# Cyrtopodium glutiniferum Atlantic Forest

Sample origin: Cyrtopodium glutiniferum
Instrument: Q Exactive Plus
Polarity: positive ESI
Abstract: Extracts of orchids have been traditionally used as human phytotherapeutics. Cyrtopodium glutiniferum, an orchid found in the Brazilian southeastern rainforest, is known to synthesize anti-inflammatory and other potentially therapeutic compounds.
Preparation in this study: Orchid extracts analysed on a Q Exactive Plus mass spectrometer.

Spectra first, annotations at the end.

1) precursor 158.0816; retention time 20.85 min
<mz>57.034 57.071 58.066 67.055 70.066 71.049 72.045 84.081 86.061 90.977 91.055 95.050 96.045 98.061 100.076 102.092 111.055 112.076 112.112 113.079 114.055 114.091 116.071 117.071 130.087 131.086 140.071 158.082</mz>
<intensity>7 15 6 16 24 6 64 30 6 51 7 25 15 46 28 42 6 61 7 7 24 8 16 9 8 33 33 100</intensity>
<annotation>"C3H5O+" "C4H9+" "C3H8N+" "C5H7+" "C4H8N+" "C4H7O+" "C3H6NO+" "C5H10N+" "C4H8NO+" "" "" "C6H7O+" "C5H6NO+" "C5H8NO+" "C5H10NO+" "C5H12NO+" "" "C6H10NO+" "" "" "C5H8NO2+" "C6H12NO+" "C5H10NO2+" "" "C6H12NO2+" "" "C7H10NO2+" "precursor"</annotation>
2) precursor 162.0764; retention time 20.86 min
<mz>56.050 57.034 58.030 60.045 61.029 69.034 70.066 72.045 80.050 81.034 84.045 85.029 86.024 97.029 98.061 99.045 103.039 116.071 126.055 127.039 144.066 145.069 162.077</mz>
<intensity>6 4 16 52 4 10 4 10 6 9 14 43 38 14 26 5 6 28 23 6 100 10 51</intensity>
<annotation>"C3H6N+" "C3H5O+" "C2H4NO+" "C2H6NO+" "C2H5O2+" "C4H5O+" "C4H8N+" "C3H6NO+" "C5H6N+" "C5H5O+" "C4H6NO+" "C4H5O2+" "C3H4NO2+" "C5H5O2+" "C5H8NO+" "C5H7O2+" "C4H7O3+" "C5H10NO2+" "C6H8NO2+" "C6H7O3+" "C6H10NO3+" "" "precursor"</annotation>
3) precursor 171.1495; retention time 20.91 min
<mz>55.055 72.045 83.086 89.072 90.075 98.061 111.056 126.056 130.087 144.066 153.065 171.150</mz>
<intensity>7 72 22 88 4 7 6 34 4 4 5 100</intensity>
<annotation>"C4H7+" "C3H6NO+" "C6H11+" "C3H9N2O+" "" "C5H8NO+" "" "" "" "" "" "precursor"</annotation>
4) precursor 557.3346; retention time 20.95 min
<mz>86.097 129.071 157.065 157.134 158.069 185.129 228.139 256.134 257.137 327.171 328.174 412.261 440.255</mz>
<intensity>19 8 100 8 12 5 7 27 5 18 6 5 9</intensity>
<annotation>"C5H12N+" "C10H9+" "C11H9O+" "C8H17N2O+" "" "C9H17N2O2+" "C15H18NO+" "C16H18NO2+" "" "C19H23N2O3+" "" "C24H34N3O3+" "C25H34N3O4+"</annotation>
5) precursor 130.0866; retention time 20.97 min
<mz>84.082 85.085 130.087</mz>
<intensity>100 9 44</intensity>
<annotation>"C5H10N+" "" "precursor"</annotation>
6) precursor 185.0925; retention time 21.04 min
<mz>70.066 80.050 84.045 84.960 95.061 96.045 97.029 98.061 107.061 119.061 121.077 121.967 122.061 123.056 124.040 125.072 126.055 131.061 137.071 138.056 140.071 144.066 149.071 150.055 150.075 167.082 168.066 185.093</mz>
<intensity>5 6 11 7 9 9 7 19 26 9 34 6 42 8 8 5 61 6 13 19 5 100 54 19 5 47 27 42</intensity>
<annotation>"C4H8N+" "C5H6N+" "C4H6NO+" "" "C5H7N2+" "C5H6NO+" "C5H5O2+" "C5H8NO+" "C6H7N2+" "C7H7N2+" "C7H9N2+" "" "C7H8NO+" "C6H7N2O+" "C6H6NO2+" "C6H9N2O+" "C6H8NO2+" "C8H7N2+" "C7H9N2O+" "C7H8NO2+" "C7H10NO2+" "C6H10NO3+" "C8H9N2O+" "C8H8NO2+" "" "C8H11N2O2+" "C8H10NO3+" "precursor"</annotation>
7) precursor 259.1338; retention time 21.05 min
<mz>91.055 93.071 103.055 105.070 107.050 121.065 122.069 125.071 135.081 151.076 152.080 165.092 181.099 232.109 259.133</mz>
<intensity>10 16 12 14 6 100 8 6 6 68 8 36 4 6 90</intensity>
<annotation>"C7H7+" "C7H9+" "C8H7+" "C8H9+" "C7H7O+" "C8H9O+" "" "" "C9H11O+" "C9H11O2+" "" "C10H13O2+" "" "" "precursor"</annotation>
8) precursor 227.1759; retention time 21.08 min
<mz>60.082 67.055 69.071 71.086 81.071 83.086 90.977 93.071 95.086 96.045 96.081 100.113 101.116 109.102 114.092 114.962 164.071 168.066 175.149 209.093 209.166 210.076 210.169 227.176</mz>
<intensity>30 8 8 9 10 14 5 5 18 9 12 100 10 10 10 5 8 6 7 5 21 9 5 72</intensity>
<annotation>"C3H10N+" "C5H7+" "C5H9+" "C5H11+" "C6H9+" "C6H11+" "" "C7H9+" "C7H11+" "C5H6NO+" "C6H10N+" "C6H14N+" "" "C8H13+" "C6H12NO+" "" "" "" "" "" "C12H21N2O+" "" "" "precursor"</annotation>
9) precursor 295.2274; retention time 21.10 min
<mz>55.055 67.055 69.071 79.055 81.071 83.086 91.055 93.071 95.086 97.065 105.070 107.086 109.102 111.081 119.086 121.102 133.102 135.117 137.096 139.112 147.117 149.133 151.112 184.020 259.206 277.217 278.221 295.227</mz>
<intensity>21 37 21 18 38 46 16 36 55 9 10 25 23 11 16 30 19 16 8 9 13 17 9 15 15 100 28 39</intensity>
<annotation>"C4H7+" "C5H7+" "C5H9+" "C6H7+" "C6H9+" "C6H11+" "C7H7+" "C7H9+" "C7H11+" "C6H9O+" "C8H9+" "C8H11+" "C8H13+" "C7H11O+" "C9H11+" "C9H13+" "C10H13+" "C10H15+" "C9H13O+" "C9H15O+" "C11H15+" "C11H17+" "C10H15O+" "" "C18H27O+" "C18H29O2+" "" "precursor"</annotation>
10) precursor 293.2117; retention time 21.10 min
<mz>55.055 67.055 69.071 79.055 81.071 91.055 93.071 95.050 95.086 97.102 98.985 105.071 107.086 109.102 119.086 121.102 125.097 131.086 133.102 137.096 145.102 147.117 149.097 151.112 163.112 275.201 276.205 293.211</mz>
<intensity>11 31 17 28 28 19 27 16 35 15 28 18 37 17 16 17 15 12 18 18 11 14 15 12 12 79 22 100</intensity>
<annotation>"C4H7+" "C5H7+" "C5H9+" "C6H7+" "C6H9+" "C7H7+" "C7H9+" "C6H7O+" "C7H11+" "C7H13+" "" "C8H9+" "C8H11+" "C8H13+" "C9H11+" "C9H13+" "C8H13O+" "C10H11+" "C10H13+" "C9H13O+" "C11H13+" "C11H15+" "C10H13O+" "C10H15O+" "C11H15O+" "C18H27O2+" "" "precursor"</annotation>
11) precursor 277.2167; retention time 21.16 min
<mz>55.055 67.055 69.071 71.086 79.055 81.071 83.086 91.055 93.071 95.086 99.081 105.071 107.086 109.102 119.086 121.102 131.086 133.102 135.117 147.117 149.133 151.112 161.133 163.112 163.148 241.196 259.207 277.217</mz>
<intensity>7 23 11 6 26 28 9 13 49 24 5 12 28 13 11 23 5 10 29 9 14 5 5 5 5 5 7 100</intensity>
<annotation>"C4H7+" "C5H7+" "C5H9+" "C5H11+" "C6H7+" "C6H9+" "C6H11+" "C7H7+" "C7H9+" "C7H11+" "C6H11O+" "C8H9+" "C8H11+" "C8H13+" "C9H11+" "C9H13+" "C10H11+" "C10H13+" "C10H15+" "C11H15+" "C11H17+" "C10H15O+" "C12H17+" "C11H15O+" "C12H19+" "C18H25+" "C18H27O+" "precursor"</annotation>
12) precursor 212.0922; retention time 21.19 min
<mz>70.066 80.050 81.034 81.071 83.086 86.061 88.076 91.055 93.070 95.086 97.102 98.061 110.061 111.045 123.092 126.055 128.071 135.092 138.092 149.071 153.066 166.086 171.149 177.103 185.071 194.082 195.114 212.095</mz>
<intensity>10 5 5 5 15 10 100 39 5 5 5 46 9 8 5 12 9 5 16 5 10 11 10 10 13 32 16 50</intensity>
<annotation>"C4H8N+" "C5H6N+" "C5H5O+" "C6H9+" "C6H11+" "C4H8NO+" "C4H10NO+" "C7H7+" "C7H9+" "C7H11+" "C7H13+" "C5H8NO+" "C6H8NO+" "C6H7O2+" "" "C6H8NO2+" "C6H10NO2+" "" "C8H12NO+" "" "" "C9H12NO2+" "" "" "" "C10H12NO3+" "" "precursor"</annotation>
13) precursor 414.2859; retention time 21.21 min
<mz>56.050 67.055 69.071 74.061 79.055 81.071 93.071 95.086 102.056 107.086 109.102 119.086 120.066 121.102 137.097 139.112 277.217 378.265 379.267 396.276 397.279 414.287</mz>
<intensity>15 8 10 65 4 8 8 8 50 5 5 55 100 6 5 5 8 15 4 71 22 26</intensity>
<annotation>"C3H6N+" "C5H7+" "C5H9+" "C3H8NO+" "C6H7+" "C6H9+" "C7H9+" "C7H11+" "C4H8NO2+" "C8H11+" "C8H13+" "" "C4H10NO3+" "C9H13+" "" "" "C18H29O2+" "" "" "C22H38NO5+" "" "precursor"</annotation>
14) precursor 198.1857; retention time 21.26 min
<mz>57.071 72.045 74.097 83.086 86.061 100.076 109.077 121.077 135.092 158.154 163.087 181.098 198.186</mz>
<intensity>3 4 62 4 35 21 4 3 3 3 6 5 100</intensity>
<annotation>"C4H9+" "C3H6NO+" "C4H12N+" "C6H11+" "C4H8NO+" "C5H10NO+" "" "" "" "C9H20NO+" "" "" "precursor"</annotation>
15) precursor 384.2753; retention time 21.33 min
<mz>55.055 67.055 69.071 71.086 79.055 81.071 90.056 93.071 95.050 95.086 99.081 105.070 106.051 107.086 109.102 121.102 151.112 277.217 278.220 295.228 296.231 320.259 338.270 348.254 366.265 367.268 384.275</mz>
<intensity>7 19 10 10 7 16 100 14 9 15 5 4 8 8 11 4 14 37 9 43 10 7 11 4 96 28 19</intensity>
<annotation>"C4H7+" "C5H7+" "C5H9+" "C5H11+" "C6H7+" "C6H9+" "C3H8NO2+" "C7H9+" "C6H7O+" "C7H11+" "C6H11O+" "C8H9+" "C3H8NO3+" "C8H11+" "C8H13+" "C9H13+" "C10H15O+" "C18H29O2+" "" "C18H31O3+" "" "" "" "" "C21H36NO4+" "" "precursor"</annotation>
16) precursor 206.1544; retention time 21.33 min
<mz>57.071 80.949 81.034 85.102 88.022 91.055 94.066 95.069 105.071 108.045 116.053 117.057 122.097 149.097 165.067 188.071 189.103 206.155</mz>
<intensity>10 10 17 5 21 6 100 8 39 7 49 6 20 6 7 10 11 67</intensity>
<annotation>"C4H9+" "" "C5H5O+" "C6H13+" "" "C7H7+" "C6H8N+" "" "C8H9+" "C6H6NO+" "" "" "C8H12N+" "C10H13O+" "" "" "" "precursor"</annotation>
17) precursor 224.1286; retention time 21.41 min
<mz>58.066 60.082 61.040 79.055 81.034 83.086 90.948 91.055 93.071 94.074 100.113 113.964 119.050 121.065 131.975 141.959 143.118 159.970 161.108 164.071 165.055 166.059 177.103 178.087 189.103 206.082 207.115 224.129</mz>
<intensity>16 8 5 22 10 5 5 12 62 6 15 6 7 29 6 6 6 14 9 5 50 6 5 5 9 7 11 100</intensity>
<annotation>"C3H8N+" "C3H10N+" "" "C6H7+" "C5H5O+" "C6H11+" "" "C7H7+" "C7H9+" "" "C6H14N+" "" "C8H7O+" "C8H9O+" "" "" "" "" "" "C9H10NO2+" "C9H9O3+" "" "" "C10H12NO2+" "" "" "" "precursor"</annotation>
18) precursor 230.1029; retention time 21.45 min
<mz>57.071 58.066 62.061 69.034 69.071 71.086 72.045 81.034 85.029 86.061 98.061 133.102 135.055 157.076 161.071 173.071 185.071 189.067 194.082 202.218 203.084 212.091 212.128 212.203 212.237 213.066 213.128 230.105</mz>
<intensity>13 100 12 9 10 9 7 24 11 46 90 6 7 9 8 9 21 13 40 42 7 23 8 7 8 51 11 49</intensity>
<annotation>"C4H9+" "C3H8N+" "C2H8NO+" "C4H5O+" "C5H9+" "C5H11+" "C3H6NO+" "C5H5O+" "C4H5O2+" "C4H8NO+" "C5H8NO+" "" "" "" "" "" "" "" "C10H12NO3+" "" "" "" "" "" "" "" "" "precursor"</annotation>
19) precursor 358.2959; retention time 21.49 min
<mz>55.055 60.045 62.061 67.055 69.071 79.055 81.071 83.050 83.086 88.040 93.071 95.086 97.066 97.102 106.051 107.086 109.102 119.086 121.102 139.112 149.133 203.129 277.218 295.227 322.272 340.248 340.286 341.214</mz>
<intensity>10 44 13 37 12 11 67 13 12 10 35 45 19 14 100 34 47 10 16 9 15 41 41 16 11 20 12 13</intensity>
<annotation>"C4H7+" "C2H6NO+" "C2H8NO+" "C5H7+" "C5H9+" "C6H7+" "C6H9+" "C5H7O+" "C6H11+" "C3H6NO2+" "C7H9+" "C7H11+" "C6H9O+" "C7H13+" "C3H8NO3+" "C8H11+" "C8H13+" "C9H11+" "C9H13+" "C9H15O+" "C11H17+" "C10H19O4+" "C18H29O2+" "" "" "" "C20H38NO3+" ""</annotation>
20) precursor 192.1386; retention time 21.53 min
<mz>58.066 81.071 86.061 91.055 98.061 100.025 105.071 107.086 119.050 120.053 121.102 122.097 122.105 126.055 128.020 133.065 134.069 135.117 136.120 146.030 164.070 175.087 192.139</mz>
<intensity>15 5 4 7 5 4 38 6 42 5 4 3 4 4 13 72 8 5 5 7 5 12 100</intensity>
<annotation>"C3H8N+" "C6H9+" "C4H8NO+" "C7H7+" "C5H8NO+" "" "C8H9+" "C8H11+" "C8H7O+" "" "C9H13+" "C8H12N+" "" "" "" "C9H9O+" "" "C10H15+" "" "" "" "" "precursor"</annotation>
21) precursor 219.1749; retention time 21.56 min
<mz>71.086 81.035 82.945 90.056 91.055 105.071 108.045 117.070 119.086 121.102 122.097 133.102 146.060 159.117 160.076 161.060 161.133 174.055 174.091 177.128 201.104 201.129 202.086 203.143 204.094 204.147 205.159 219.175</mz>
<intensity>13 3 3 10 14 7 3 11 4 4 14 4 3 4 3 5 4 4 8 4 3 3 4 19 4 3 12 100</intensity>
<annotation>"C5H11+" "C5H5O+" "" "" "C7H7+" "C8H9+" "" "C9H9+" "C9H11+" "C9H13+" "" "C10H13+" "" "C12H15+" "" "" "C12H17+" "" "" "C12H17O+" "" "" "" "C14H19O+" "" "" "C14H21O+" "precursor"</annotation>
22) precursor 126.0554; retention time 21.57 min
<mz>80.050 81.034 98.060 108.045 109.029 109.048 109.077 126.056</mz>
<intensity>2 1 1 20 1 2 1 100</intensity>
<annotation>"C5H6N+" "C5H5O+" "C5H8NO+" "C6H6NO+" "C6H5O2+" "" "" "precursor"</annotation>

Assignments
1 (158.0816): The ion is C7H12NO3+.
2 (162.0764): The ion is C6H12NO4+. Confidence 1.00.
Chance of each structure: 2-amino-3,4,5,6-tetrahydroxyhexanal, NC(C=O)C(O)C(O)C(O)CO as [M+H-H2O]+ (11%) | Glucosamine, NC1C(O)OC(CO)C(O)C1O as [M+H-H2O]+ (5%) | 3-amino-2,3-dideoxy-scyllo-inosose, NC1CC(=O)C(O)C(O)C1O as [M+H]+ (3%) | other (81%)
3 (171.1495): C9H19N2O+; most likely C9H18N2O as [M+H]+. No structure assigned. Confidence 0.95.
Chance of each structure for C9H18N2O [M+H]+: 3-Cyclohexyl-1,1-dimethylurea, CN(C)C(=O)NC1CCCCC1 (20%) | other (80%)
4 (557.3346): C30H45N4O6+; most likely C30H44N4O6 as [M+H]+. No structure assigned. Likely class: Carboxylic acids and derivatives. Confidence 0.95.
Chance of each structure for C30H44N4O6 [M+H]+: Turnagainolide B, CCC(C)C1NC(=O)C(C)NC(=O)C(C(C)C)NC(=O)CC(C=Cc2ccccc2)OC(=O)C(C(C)C)NC1=O (30%) | CCC(C)C(NC(=O)C(C)NC(=O)C(NC(=O)C=CC=Cc1ccccc1)C(C)C)C(=O)NC(C(=O)O)C(C)C (in silico) (8%) | other (62%)
5 (130.0866): C6H12NO2+; most likely C6H11NO2 as [M+H]+. No structure assigned. Confidence 0.91.
6 (185.0925): The ion is C8H13N2O3+. Confidence 0.99.
7 (259.1338): C16H19O3+; most likely C16H18O3 as [M+H]+. No structure assigned.
8 (227.1759): Ion formula probably C12H23N2O2+. Confidence 0.81.
9 (295.2274): The ion is C18H31O3+. Confidence 1.00.
10 (293.2117): The ion is C18H29O3+. Likely class: Fatty Acyls. Confidence 1.00.
11 (277.2167): The ion is C18H29O2+. Possibly an in-source product of 9.
12 (212.0922): The ion is C10H14NO4+. Confidence 0.99.
13 (414.2859): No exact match. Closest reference: FA 16:1 amide of homoserine ([M+H]+ 356.2795), shifted by +58.0055 (+C2H2O2). So [M+H]+ of C22H39NO6. Treat the relationship as a lead only.
14 (198.1857): The ion is C12H24NO+.
15 (384.2753): The ion is C21H38NO5+.
16 (206.1544): C13H20NO+; most likely C13H19NO as [M+H]+. No structure assigned. Confidence 0.98.
17 (224.1286): The ion is C12H18NO3+. Confidence 1.00.
18 (230.1029): The ion is C10H16NO5+.
Chance of each structure for C10H17NO6 [M+H-H2O]+: Linamarin, CC(C)(C#N)OC1OC(CO)C(O)C(O)C1O (25%) | other (75%)
19 (358.2959): The ion is C20H40NO4+. Likely class: Carboxylic acids and derivatives. Confidence 1.00.
20 (192.1386): The ion is C12H18NO+. Confidence 0.99.
21 (219.1749): The ion is C15H23O+. Confidence 0.98.
22 (126.0554): The ion is C6H8NO2+. Confidence 1.00.
